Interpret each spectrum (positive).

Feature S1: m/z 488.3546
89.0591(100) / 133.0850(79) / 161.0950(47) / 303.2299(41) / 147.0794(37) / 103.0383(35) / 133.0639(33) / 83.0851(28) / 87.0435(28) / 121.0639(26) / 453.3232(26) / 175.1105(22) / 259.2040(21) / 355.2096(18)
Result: Ion C26H50NO7+, likely [M+NH4]+ of C26H46O7; structure open. Likely class: Phenol ethers. Confidence 0.99. Elutes at 9.2 min.
Annotated peaks: m/z 83.0851 C6H11+ | m/z 87.0435 C4H7O2+ | m/z 103.0383 C4H7O3+ | m/z 121.0639 C8H9O+ | m/z 133.0639 C9H9O+ | m/z 147.0794 C10H11O+ | m/z 161.0950 C11H13O+ | m/z 175.1105 C12H15O+ | m/z 259.2040 C18H27O+

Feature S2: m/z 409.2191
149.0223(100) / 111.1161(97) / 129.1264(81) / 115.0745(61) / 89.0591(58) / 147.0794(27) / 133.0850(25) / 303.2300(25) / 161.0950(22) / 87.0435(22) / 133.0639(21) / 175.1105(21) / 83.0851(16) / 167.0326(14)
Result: Ion C22H33O7+, likely [M+H]+ of C22H32O7; structure open. Confidence 0.90. Elutes at 9.2 min.
Annotated peaks: m/z 83.0851 C6H11+ | m/z 87.0435 C4H7O2+ | m/z 89.0591 C4H9O2+ | m/z 111.1161 C8H15+ | m/z 115.0745 C6H11O2+ | m/z 129.1264 C8H17O+ | m/z 133.0639 C9H9O+ | m/z 133.0850 C6H13O3+ | m/z 147.0794 C10H11O+ | m/z 149.0223 C8H5O3+ | m/z 161.0950 C11H13O+ | m/z 167.0326 C8H7O4+ | m/z 175.1105 C12H15O+ | m/z 303.2300 C20H31O2+

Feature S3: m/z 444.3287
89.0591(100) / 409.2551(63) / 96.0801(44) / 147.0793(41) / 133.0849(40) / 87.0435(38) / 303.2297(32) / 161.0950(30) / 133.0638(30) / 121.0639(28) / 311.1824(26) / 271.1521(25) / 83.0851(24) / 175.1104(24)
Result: Ion formula C24H46NO6+; adduct and structure open. Confidence 1.00. Elutes at 9.2 min.
Annotated peaks: m/z 83.0851 C6H11+ | m/z 87.0435 C4H7O2+ | m/z 121.0639 C8H9O+ | m/z 133.0638 C9H9O+ | m/z 147.0793 C10H11O+ | m/z 161.0950 C11H13O+ | m/z 175.1104 C12H15O+ | m/z 271.1521 C14H23O5+

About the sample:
Source given for the study: environmental samples
Mass spectrometer: Q Exactive
Preparation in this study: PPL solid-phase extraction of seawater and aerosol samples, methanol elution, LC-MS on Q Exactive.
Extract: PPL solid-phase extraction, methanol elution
Time: bloom 3
Study: IIN - MART2018 Sea Spray Aerosol
